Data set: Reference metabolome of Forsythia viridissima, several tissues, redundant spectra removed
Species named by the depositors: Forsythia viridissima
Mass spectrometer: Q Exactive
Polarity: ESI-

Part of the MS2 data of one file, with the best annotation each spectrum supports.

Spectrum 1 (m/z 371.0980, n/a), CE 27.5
#1 (83.0138 67) [C4H3O2-]
#2 (85.0294 12) [C4H5O2-]
#3 (87.0087 45) [C3H3O3-]
#4 (121.0294 19) [C7H5O2-]
#5 (135.0453 10) [C8H7O2-]
#6 (136.0164 12) [C7H4O3-•]
#7 (136.0527 21) [C8H8O2-•]
#8 (191.0559 100) [C7H11O6-]
#9 (235.0606 16)
#10 (371.0974 68) [C16H19O10- (precursor)]
ID: The ion is C16H19O10-. Estimated probability 0.98.

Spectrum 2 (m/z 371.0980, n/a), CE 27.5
#1 (83.0138 88) [C4H3O2-]
#2 (87.0087 74) [C3H3O3-]
#3 (121.0295 24) [C7H5O2-]
#4 (136.0168 11) [C7H4O3-•]
#5 (136.0528 29) [C8H8O2-•]
#6 (151.0400 16) [C8H7O3-]
#7 (168.0427 11) [C8H8O4-•]
#8 (191.0559 35) [C7H11O6-]
#9 (235.0608 21) [C12H11O5-]
#10 (371.0976 100) [C16H19O10- (precursor)]
ID: The ion is C16H19O10-. Estimated probability 0.98.

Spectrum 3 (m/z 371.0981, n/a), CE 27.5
#1 (59.0138 37) [C2H3O2-]
#2 (71.0138 79) [C3H3O2-]
#3 (75.0087 37) [C2H3O3-]
#4 (87.0087 17) [C3H3O3-]
#5 (129.0193 27) [C5H5O4-]
#6 (134.0373 74) [C8H6O2-•]
#7 (177.0402 81) [C6H9O6-]
#8 (193.0503 53) [C10H9O4-]
#9 (195.0508 76) [C6H11O7-]
#10 (371.0977 100) [C16H19O10- (precursor)]
ID: The ion is C16H19O10-. Estimated probability 1.00.

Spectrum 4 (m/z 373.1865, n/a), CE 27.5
#1 (59.0138 100) [C2H3O2-]
#2 (71.0138 6) [C3H3O2-]
#3 (73.0294 2)
#4 (85.0295 2)
#5 (89.0244 3)
#6 (101.0244 3)
#7 (113.0243 2)
#8 (119.0352 1)
#9 (161.0458 2)
#10 (331.1754 2)
ID: C18H29O8-; most likely C18H30O8 as [M-H]-. No structure assigned. Estimated probability 0.96.

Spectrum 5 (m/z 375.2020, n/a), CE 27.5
#1 (59.0137 100) [C2H3O2-]
#2 (71.0138 4) [C3H3O2-]
#3 (73.0295 2)
#4 (83.0140 1)
#5 (85.0294 2)
#6 (89.0244 1)
#7 (101.0244 3)
#8 (113.0245 2)
#9 (161.0458 1)
#10 (333.1913 4)
ID: The ion is C18H31O8-. Estimated probability 1.00.

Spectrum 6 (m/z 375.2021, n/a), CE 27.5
#1 (59.0138 100) [C2H3O2-]
#2 (60.0171 1)
#3 (71.0136 2)
#4 (85.0296 2)
#5 (101.0244 2)
#6 (113.0247 1)
#7 (121.0296 1)
#8 (161.0454 2)
#9 (315.1828 1)
ID: The ion is C18H31O8-. Estimated probability 1.00.

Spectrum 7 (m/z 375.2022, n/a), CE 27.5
#1 (59.0137 100) [C2H3O2-]
#2 (71.0136 4)
#3 (73.0294 1)
#4 (85.0296 2)
#5 (89.0244 1)
#6 (101.0244 3)
#7 (121.0292 4)
#8 (161.0459 3)
#9 (165.0564 1)
ID: The ion is C18H31O8-. Estimated probability 1.00.

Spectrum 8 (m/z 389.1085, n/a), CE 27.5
#1 (59.0138 34) [C2H3O2-]
#2 (65.0396 59) [C5H5-]
#3 (71.0138 28) [C3H3O2-]
#4 (121.0659 33) [C8H9O-]
#5 (139.0401 100) [C7H7O3-]
#6 (165.0556 57) [C9H9O3-]
#7 (183.0662 75) [C9H11O4-]
#8 (209.0457 23) [C10H9O5-]
#9 (345.1187 82)
#10 (389.1087 74) [C16H21O11- (precursor)]
ID: C16H21O11-; most likely C16H22O11 as [M-H]-. No structure assigned. Estimated probability 1.00.
Ranked candidates for C16H22O11 [M-H]-: Oleoside, CC=C1C(OC2OC(CO)C(O)C(O)C2O)OC=C(C(=O)O)C1CC(=O)O (0.10); Forsythide, O=C(O)C1=COC(OC2OC(CO)C(O)C(O)C2O)C2C(C(=O)O)CCC12 (0.04); something else (0.86)

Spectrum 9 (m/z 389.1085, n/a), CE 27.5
#1 (59.0138 32) [C2H3O2-]
#2 (65.0396 57) [C5H5-]
#3 (71.0137 26) [C3H3O2-]
#4 (121.0659 39) [C8H9O-]
#5 (139.0400 100) [C7H7O3-]
#6 (165.0556 61) [C9H9O3-]
#7 (183.0661 90) [C9H11O4-]
#8 (209.0454 37) [C10H9O5-]
#9 (345.1187 95) [C15H21O9-]
#10 (389.1087 86) [C16H21O11- (precursor)]
ID: C16H21O11-; most likely C16H22O11 as [M-H]-. No structure assigned. Estimated probability 1.00.
Ranked candidates for C16H22O11 [M-H]-: Oleoside, CC=C1C(OC2OC(CO)C(O)C(O)C2O)OC=C(C(=O)O)C1CC(=O)O (0.10); Forsythide, O=C(O)C1=COC(OC2OC(CO)C(O)C(O)C2O)C2C(C(=O)O)CCC12 (0.04); something else (0.86)

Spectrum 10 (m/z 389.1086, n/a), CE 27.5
#1 (59.0137 29) [C2H3O2-]
#2 (65.0396 56) [C5H5-]
#3 (71.0137 30) [C3H3O2-]
#4 (121.0659 37) [C8H9O-]
#5 (139.0401 100) [C7H7O3-]
#6 (165.0556 64) [C9H9O3-]
#7 (183.0660 78) [C9H11O4-]
#8 (209.0453 32) [C10H9O5-]
#9 (345.1185 73)
#10 (389.1087 79) [C16H21O11- (precursor)]
ID: C16H21O11-; most likely C16H22O11 as [M-H]-. No structure assigned. Estimated probability 1.00.
Ranked candidates for C16H22O11 [M-H]-: Oleoside, CC=C1C(OC2OC(CO)C(O)C(O)C2O)OC=C(C(=O)O)C1CC(=O)O (0.10); Forsythide, O=C(O)C1=COC(OC2OC(CO)C(O)C(O)C2O)C2C(C(=O)O)CCC12 (0.04); something else (0.86)

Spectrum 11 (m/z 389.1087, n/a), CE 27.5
#1 (59.0138 55) [C2H3O2-]
#2 (65.0396 75) [C5H5-]
#3 (69.0344 24) [C4H5O-]
#4 (71.0138 40) [C3H3O2-]
#5 (121.0658 45) [C8H9O-]
#6 (139.0400 100) [C7H7O3-]
#7 (165.0556 63) [C9H9O3-]
#8 (183.0661 73) [C9H11O4-]
#9 (345.1186 77)
#10 (389.1086 79) [C16H21O11- (precursor)]
ID: C16H21O11-; most likely C16H22O11 as [M-H]-. No structure assigned. Estimated probability 1.00.
Ranked candidates for C16H22O11 [M-H]-: Oleoside, CC=C1C(OC2OC(CO)C(O)C(O)C2O)OC=C(C(=O)O)C1CC(=O)O (0.10); Forsythide, O=C(O)C1=COC(OC2OC(CO)C(O)C(O)C2O)C2C(C(=O)O)CCC12 (0.04); something else (0.86)

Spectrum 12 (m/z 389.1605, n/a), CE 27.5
#1 (147.0450 16) [C9H7O2-]
#2 (158.0372 11) [C10H6O2-•]
#3 (159.0449 15) [C10H7O2-]
#4 (160.0528 37) [C10H8O2-•]
#5 (175.0763 34) [C11H11O2-]
#6 (177.0557 18) [C10H9O3-]
#7 (178.0634 29) [C10H10O3-•]
#8 (193.0868 20) [C11H13O3-]
#9 (359.1497 100) [C20H23O6-]
#10 (360.1524 12)
ID: C21H25O7-; most likely C21H26O7 as [M-H]-. No structure assigned. Class: Furanoid lignans. Estimated probability 1.00.
Ranked candidates for C21H26O7 [M-H]-: COc1cc(C2OCC(C(O)c3ccc(OC)c(OC)c3)C2CO)ccc1O (0.44); Justiciresinol, COc1cc(C2OCC(Cc3cc(OC)c(O)c(OC)c3)C2CO)ccc1O (0.11); COc1cc(CC2OC(O)C(Cc3ccc(O)c(OC)c3)C2CO)ccc1O (0.08); 5'-Methoxylariciresinol, COc1cc(CC2COC(c3cc(OC)c(O)c(OC)c3)C2CO)ccc1O (0.05); COc1cc(C(O)C2COCC2C(CO)c2ccc(O)c(OC)c2)ccc1O (0.04); something else (0.28)

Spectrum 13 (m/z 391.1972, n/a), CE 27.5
#1 (59.0138 100) [C2H3O2-]
#2 (71.0138 17) [C3H3O2-]
#3 (73.0294 15) [C3H5O2-]
#4 (83.0139 4) [C4H3O2-]
#5 (85.0295 5) [C4H5O2-]
#6 (89.0245 9) [C3H5O3-]
#7 (101.0244 17) [C4H5O3-]
#8 (113.0244 11) [C5H5O3-]
#9 (161.0455 5) [C6H9O5-]
#10 (331.1759 4)
ID: The ion is C18H31O9-. Class: Fatty Acyls. Estimated probability 1.00.

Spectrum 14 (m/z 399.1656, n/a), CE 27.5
#1 (59.0137 100) [C2H3O2-]
#2 (61.9883 1)
#3 (71.0138 2)
#4 (111.0087 3)
#5 (161.0246 1)
ID: The ion is C19H27O9-. Estimated probability 0.99.

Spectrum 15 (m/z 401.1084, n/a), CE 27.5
#1 (59.0138 22) [C2H3O2-]
#2 (71.0138 17) [C3H3O2-]
#3 (87.0087 100) [C3H3O3-]
#4 (89.0245 23) [C3H5O3-]
#5 (101.0244 9) [C4H5O3-]
#6 (179.0712 14) [C10H11O3-]
#7 (265.0716 26) [C13H13O6-]
#8 (295.0823 13) [C14H15O7-]
#9 (341.1085 35)
#10 (401.1082 35) [C17H21O11- (precursor)]
ID: The ion is C17H21O11-. Estimated probability 0.98.

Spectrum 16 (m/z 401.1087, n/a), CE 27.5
#1 (59.0138 7) [C2H3O2-]
#2 (71.0138 4) [C3H3O2-]
#3 (87.0087 100) [C3H3O3-]
#4 (88.0121 2)
#5 (89.0244 6) [C3H5O3-]
#6 (101.0245 2)
#7 (119.0353 2)
#8 (179.0560 3)
#9 (341.1089 12)
#10 (401.1088 4) [C17H21O11- (precursor)]
ID: The ion is C17H21O11-. Estimated probability 0.90.

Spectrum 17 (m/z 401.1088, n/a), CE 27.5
#1 (59.0138 41) [C2H3O2-]
#2 (61.9883 17)
#3 (71.0138 21) [C3H3O2-]
#4 (73.0294 12) [C3H5O2-]
#5 (89.0244 13) [C3H5O3-]
#6 (101.0244 13) [C4H5O3-]
#7 (133.0296 28) [C8H5O2-]
#8 (135.0451 19) [C8H7O2-]
#9 (161.0243 100) [C9H5O3-]
#10 (383.0980 52) [C17H19O10-]
ID: The ion is C17H21O11-. Estimated probability 0.96.

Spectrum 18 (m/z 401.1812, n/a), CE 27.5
#1 (59.0138 100) [C2H3O2-]
#2 (71.0138 33) [C3H3O2-]
#3 (73.0295 13) [C3H5O2-]
#4 (85.0295 17) [C4H5O2-]
#5 (101.0243 13) [C4H5O3-]
#6 (113.0245 9) [C5H5O3-]
#7 (161.0452 9) [C6H9O5-]
#8 (213.1497 23) [C12H21O3-]
#9 (357.1916 86) [C18H29O7-]
#10 (358.1940 9)
ID: C19H29O9-; most likely C19H30O9 as [M-H]-. No structure assigned. Estimated probability 0.92.

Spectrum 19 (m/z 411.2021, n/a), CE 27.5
#1 (59.0137 100) [C2H3O2-]
#2 (71.0138 20) [C3H3O2-]
#3 (73.0294 19) [C3H5O2-]
#4 (83.0138 5) [C4H3O2-]
#5 (89.0244 12) [C3H5O3-]
#6 (101.0244 19) [C4H5O3-]
#7 (113.0244 11) [C5H5O3-]
#8 (119.0349 5) [C4H7O4-]
#9 (161.0455 5) [C6H9O5-]
#10 (369.1913 9)
ID: C21H31O8-; most likely C21H32O8 as [M-H]-. No structure assigned. Estimated probability 0.97.
Ranked candidates for C21H32O8 [M-H]-: CC(=O)OCC1OC(OC(C)C=CC2C(C)=CC(=O)CC2(C)C)C(O)C(O)C1O (0.29); CC(=O)OC1C(OC(C)C=CC2C(C)=CC(=O)CC2(C)C)OC(CO)C(O)C1O (in silico) (0.03); something else (0.68)

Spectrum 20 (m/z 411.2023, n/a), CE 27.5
#1 (59.0138 100) [C2H3O2-]
#2 (61.9883 13)
#3 (71.0138 7) [C3H3O2-]
#4 (73.0293 2)
#5 (85.0295 2)
#6 (89.0243 2)
#7 (96.9601 2)
#8 (101.0244 4) [C4H5O3-]
#9 (113.0244 6) [C5H5O3-]
#10 (161.0455 1)
ID: The ion is C21H31O8-. Estimated probability 1.00.

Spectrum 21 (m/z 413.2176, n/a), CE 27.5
#1 (59.0138 100) [C2H3O2-]
#2 (71.0138 9) [C3H3O2-]
#3 (73.0294 5) [C3H5O2-]
#4 (83.0138 2)
#5 (85.0295 5) [C4H5O2-]
#6 (89.0245 2)
#7 (101.0244 8) [C4H5O3-]
#8 (113.0243 5) [C5H5O3-]
#9 (161.0456 2)
#10 (371.2068 8)
ID: C21H33O8-; most likely C21H34O8 as [M-H]-. No structure assigned. Estimated probability 0.98.
Ranked candidates for C21H34O8 [M-H]-: CC(=O)OC1C(OC(C)CCC2C(C)=CC(=O)CC2(C)C)OC(CO)C(O)C1O (in silico) (0.10); something else (0.90)

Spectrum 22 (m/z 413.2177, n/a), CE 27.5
#1 (59.0137 100) [C2H3O2-]
#2 (60.0171 1)
#3 (71.0138 4) [C3H3O2-]
#4 (73.0294 2)
#5 (85.0294 2)
#6 (101.0243 3)
#7 (113.0245 2)
#8 (161.0453 2)
#9 (371.2068 3)
ID: C21H33O8-; most likely C21H34O8 as [M-H]-. No structure assigned. Estimated probability 0.98.
Ranked candidates for C21H34O8 [M-H]-: CC(=O)OC1C(OC(C)CCC2C(C)=CC(=O)CC2(C)C)OC(CO)C(O)C1O (in silico) (0.10); something else (0.90)

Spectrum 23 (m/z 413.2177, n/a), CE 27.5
#1 (57.0344 2)
#2 (59.0138 100) [C2H3O2-]
#3 (61.9883 4)
#4 (71.0138 4) [C3H3O2-]
#5 (89.0243 2)
#6 (96.9600 3)
#7 (101.0246 3)
#8 (107.0502 7) [C7H7O-]
#9 (113.0245 2)
#10 (413.2234 3) [C21H33O8- (precursor)]
ID: C21H33O8-; most likely C21H34O8 as [M-H]-. No structure assigned. Estimated probability 0.96.
Ranked candidates for C21H34O8 [M-H]-: CC(=O)OC1C(OC(C)CCC2C(C)=CC(=O)CC2(C)C)OC(CO)C(O)C1O (in silico) (0.10); something else (0.90)

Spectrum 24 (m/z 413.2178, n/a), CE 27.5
#1 (59.0137 100) [C2H3O2-]
#2 (61.9883 1)
#3 (71.0137 2)
#4 (89.0243 1)
#5 (101.0241 1)
#6 (113.0246 1)
ID: C21H33O8-; most likely C21H34O8 as [M-H]-. No structure assigned. Estimated probability 0.97.
Ranked candidates for C21H34O8 [M-H]-: CC(=O)OC1C(OC(C)CCC2C(C)=CC(=O)CC2(C)C)OC(CO)C(O)C1O (in silico) (0.10); something else (0.90)

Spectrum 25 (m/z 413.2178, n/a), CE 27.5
#1 (59.0138 100) [C2H3O2-]
#2 (71.0138 6) [C3H3O2-]
#3 (73.0294 2)
#4 (101.0243 3)
#5 (113.0245 2)
#6 (137.0973 2)
#7 (139.1130 3)
#8 (161.0455 3)
#9 (209.1546 4) [C13H21O2-]
#10 (371.2069 2)
ID: C21H33O8-; most likely C21H34O8 as [M-H]-. No structure assigned. Estimated probability 0.98.
Ranked candidates for C21H34O8 [M-H]-: CC(=O)OC1C(OC(C)CCC2C(C)=CC(=O)CC2(C)C)OC(CO)C(O)C1O (in silico) (0.10); something else (0.90)

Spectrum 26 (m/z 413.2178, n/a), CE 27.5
#1 (59.0138 100) [C2H3O2-]
#2 (71.0137 3)
#3 (73.0293 1)
#4 (85.0296 1)
#5 (101.0245 2)
#6 (161.0455 1)
ID: C21H33O8-; most likely C21H34O8 as [M-H]-. No structure assigned. Estimated probability 0.98.
Ranked candidates for C21H34O8 [M-H]-: CC(=O)OC1C(OC(C)CCC2C(C)=CC(=O)CC2(C)C)OC(CO)C(O)C1O (in silico) (0.10); something else (0.90)

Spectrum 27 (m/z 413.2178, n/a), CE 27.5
#1 (59.0138 100) [C2H3O2-]
#2 (60.0172 1)
#3 (71.0139 2)
#4 (73.0295 1)
#5 (101.0247 2)
#6 (161.0458 1)
#7 (371.2071 1)
ID: C21H33O8-; most likely C21H34O8 as [M-H]-. No structure assigned. Estimated probability 0.97.
Ranked candidates for C21H34O8 [M-H]-: CC(=O)OC1C(OC(C)CCC2C(C)=CC(=O)CC2(C)C)OC(CO)C(O)C1O (in silico) (0.10); something else (0.90)

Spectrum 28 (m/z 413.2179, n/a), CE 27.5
#1 (59.0138 100) [C2H3O2-]
#2 (71.0138 7) [C3H3O2-]
#3 (73.0293 3)
#4 (85.0294 3)
#5 (89.0245 2)
#6 (101.0244 5) [C4H5O3-]
#7 (113.0246 3)
#8 (161.0459 1)
#9 (353.1983 1)
#10 (371.2067 5)
ID: The ion is C21H33O8-. Estimated probability 1.00.

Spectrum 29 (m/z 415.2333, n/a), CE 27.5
#1 (59.0137 100) [C2H3O2-]
#2 (71.0138 4) [C3H3O2-]
#3 (73.0295 2)
#4 (85.0295 2)
#5 (89.0245 1)
#6 (101.0244 4) [C4H5O3-]
#7 (113.0244 2)
#8 (161.0456 1)
#9 (373.2225 6)
ID: C21H35O8-; most likely C21H36O8 as [M-H]-. No structure assigned. Estimated probability 0.96.

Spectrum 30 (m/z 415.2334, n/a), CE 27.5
#1 (59.0138 100) [C2H3O2-]
#2 (71.0137 15) [C3H3O2-]
#3 (73.0294 17) [C3H5O2-]
#4 (83.0138 4)
#5 (85.0293 2)
#6 (89.0244 7) [C3H5O3-]
#7 (101.0244 16) [C4H5O3-]
#8 (113.0245 6) [C5H5O3-]
#9 (119.0353 2)
#10 (161.0453 2)
ID: C21H35O8-; most likely C21H36O8 as [M-H]-. No structure assigned. Estimated probability 0.95.
